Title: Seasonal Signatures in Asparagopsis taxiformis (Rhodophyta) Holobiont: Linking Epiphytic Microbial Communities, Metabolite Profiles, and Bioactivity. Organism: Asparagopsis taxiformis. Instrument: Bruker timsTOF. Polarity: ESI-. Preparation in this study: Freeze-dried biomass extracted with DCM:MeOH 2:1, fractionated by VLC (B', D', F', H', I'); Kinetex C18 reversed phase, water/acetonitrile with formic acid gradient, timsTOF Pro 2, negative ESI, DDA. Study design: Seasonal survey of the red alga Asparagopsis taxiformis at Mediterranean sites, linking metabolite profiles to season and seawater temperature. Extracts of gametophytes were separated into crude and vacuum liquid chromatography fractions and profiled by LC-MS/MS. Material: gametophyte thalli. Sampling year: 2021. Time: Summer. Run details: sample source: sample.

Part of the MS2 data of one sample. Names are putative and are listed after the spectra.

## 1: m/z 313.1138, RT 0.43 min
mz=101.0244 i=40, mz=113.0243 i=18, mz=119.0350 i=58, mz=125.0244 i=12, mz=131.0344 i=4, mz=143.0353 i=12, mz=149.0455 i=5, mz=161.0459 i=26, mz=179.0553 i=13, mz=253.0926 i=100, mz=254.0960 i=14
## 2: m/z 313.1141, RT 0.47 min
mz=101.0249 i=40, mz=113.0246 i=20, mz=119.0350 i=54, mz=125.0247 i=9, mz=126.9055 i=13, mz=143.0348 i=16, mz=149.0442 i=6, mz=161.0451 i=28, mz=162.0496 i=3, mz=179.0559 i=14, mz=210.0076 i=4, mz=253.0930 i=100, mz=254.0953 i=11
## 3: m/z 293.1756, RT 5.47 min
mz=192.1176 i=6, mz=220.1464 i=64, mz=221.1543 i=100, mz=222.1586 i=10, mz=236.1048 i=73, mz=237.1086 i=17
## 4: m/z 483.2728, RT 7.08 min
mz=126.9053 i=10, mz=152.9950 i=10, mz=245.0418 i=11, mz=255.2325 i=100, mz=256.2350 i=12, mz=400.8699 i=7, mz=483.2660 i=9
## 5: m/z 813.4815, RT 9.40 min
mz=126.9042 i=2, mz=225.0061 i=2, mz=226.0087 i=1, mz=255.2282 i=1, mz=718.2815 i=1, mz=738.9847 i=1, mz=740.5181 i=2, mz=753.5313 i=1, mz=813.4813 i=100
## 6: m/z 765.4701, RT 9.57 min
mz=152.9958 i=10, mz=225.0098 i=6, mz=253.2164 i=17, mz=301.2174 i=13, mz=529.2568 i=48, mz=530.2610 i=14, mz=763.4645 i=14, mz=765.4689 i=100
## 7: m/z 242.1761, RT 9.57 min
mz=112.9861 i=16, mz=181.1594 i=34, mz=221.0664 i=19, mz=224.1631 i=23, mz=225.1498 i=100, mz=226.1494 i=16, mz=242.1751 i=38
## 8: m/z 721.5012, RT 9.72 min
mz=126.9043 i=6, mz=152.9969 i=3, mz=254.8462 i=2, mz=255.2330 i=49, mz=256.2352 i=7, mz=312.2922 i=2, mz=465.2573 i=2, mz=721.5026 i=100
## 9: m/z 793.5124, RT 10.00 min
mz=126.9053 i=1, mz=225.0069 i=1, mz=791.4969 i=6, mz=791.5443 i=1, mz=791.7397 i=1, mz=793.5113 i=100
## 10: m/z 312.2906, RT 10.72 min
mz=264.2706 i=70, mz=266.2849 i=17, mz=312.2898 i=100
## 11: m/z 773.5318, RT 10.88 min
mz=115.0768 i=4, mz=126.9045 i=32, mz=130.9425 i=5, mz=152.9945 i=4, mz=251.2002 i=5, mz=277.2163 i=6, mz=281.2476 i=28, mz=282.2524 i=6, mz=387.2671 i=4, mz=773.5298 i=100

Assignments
1 (313.1138): Ion C11H21O10-, likely [M+CH3COO]- of C9H18O8; structure open. (p = 0.97).
Candidates for C9H18O8 [M+CH3COO]-, with the chance of each: 3-(2,3-dihydroxypropoxy)-6-(hydroxymethyl)oxane-2,4,5-triol, OCC(O)COC1C(O)OC(CO)C(O)C1O (19%); OCC(O)COC1OC(CO)C(O)C(O)C1O (12%); 2-(alpha-galactosyl)glycerol, OCC(CO)OC1OC(CO)C(O)C(O)C1O (9%); 6-(2,3-dihydroxypropoxymethyl)oxane-2,3,4,5-tetrol, OCC(O)COCC1OC(O)C(O)C(O)C1O (3%); other (57%)
Peak formulas, by exact mass: 253.0926 C9H17O8- (C2H4O2 lost); 179.0553 C6H11O6-; 161.0459 C6H9O5-; 149.0455 C5H9O5-; 143.0353 C6H7O4-; 125.0244 C6H5O3-; 119.0350 C4H7O4-; 113.0243 C5H5O3-; 101.0244 C4H5O3-
2 (313.1141): Ion C11H21O10-, likely [M+CH3COO]- of C9H18O8; structure open. (p = 0.97).
Candidates for C9H18O8 [M+CH3COO]-, with the chance of each: 3-(2,3-dihydroxypropoxy)-6-(hydroxymethyl)oxane-2,4,5-triol, OCC(O)COC1C(O)OC(CO)C(O)C1O (19%); OCC(O)COC1OC(CO)C(O)C(O)C1O (12%); 2-(alpha-galactosyl)glycerol, OCC(CO)OC1OC(CO)C(O)C(O)C1O (9%); 6-(2,3-dihydroxypropoxymethyl)oxane-2,3,4,5-tetrol, OCC(O)COCC1OC(O)C(O)C(O)C1O (3%); other (57%)
Peak formulas, by exact mass: 253.0930 C9H17O8- (C2H4O2 lost); 179.0559 C6H11O6-; 161.0451 C6H9O5-; 143.0348 C6H7O4-; 125.0247 C6H5O3-; 119.0350 C4H7O4-; 113.0246 C5H5O3-; 101.0249 C4H5O3-
3 (293.1756): The ion is C17H25O4-. (p = 1.00).
Peak formulas, by exact mass: 236.1048 C13H16O4-•; 221.1543 C14H21O2- (C3H4O2 lost); 220.1464 C14H20O2-•
4 (483.2728): lysophosphatidylglycerol; LPG 16:0; C22H45O9P; [M-H]-.
Peak formulas, by exact mass: 255.2325 C16H31O2-; 152.9950 C3H6O5P-
5 (813.4815): Lipid: SQDG 34:4 (C43H74O12S, [M-H]-).
6 (765.4701): phosphatidylglycerol (or its isomer BMP); PG 16:1_20:5; C42H71O10P; [M-H]-.
Peak formulas, by exact mass: 529.2568 C26H42O9P-; 301.2174 C20H29O2-; 152.9958 C3H6O5P-
7 (242.1761): Ion C13H24NO3-, likely [M-H]- of C13H25NO3; structure open. Likely class: Fatty Acyls.
Candidates for C13H25NO3 [M-H]-, with the chance of each: 13-amino-13-oxotridecanoic acid, NC(=O)CCCCCCCCCCCC(=O)O (in silico) (18%); other (82%)
Peak formulas, by exact mass: 242.1751 C13H24NO3- (precursor); 225.1498 C13H21O3- (NH3 lost); 181.1594 C12H21O- (CH3NO2 lost)
8 (721.5012): Lipid: PG 16:0_16:0 (C38H75O10P, [M-H]-).
Peak formulas, by exact mass: 721.5026 C38H74O10P- (precursor); 255.2330 C16H31O2-
9 (793.5124): [M-H]- of SQDG 32:0, C41H78O12S (rule-based lipid annotation).
Peak formulas, by exact mass: 793.5113 C41H77O12S- (precursor); 225.0069 C6H9O7S-
10 (312.2906): The ion is C19H38NO2-.
Peak formulas, by exact mass: 312.2898 C19H38NO2- (precursor); 266.2849 C18H36N- (CH2O2 lost); 264.2706 C18H34N- (CH4O2 lost)
11 (773.5318): phosphatidylglycerol (or its isomer BMP); PG 18:1_18:1; C42H79O10P; [M-H]-.
Peak formulas, by exact mass: 773.5298 C42H78O10P- (precursor); 387.2671 C21H40O4P-; 281.2476 C18H33O2-; 277.2163 C18H29O2-; 115.0768 C6H11O2-
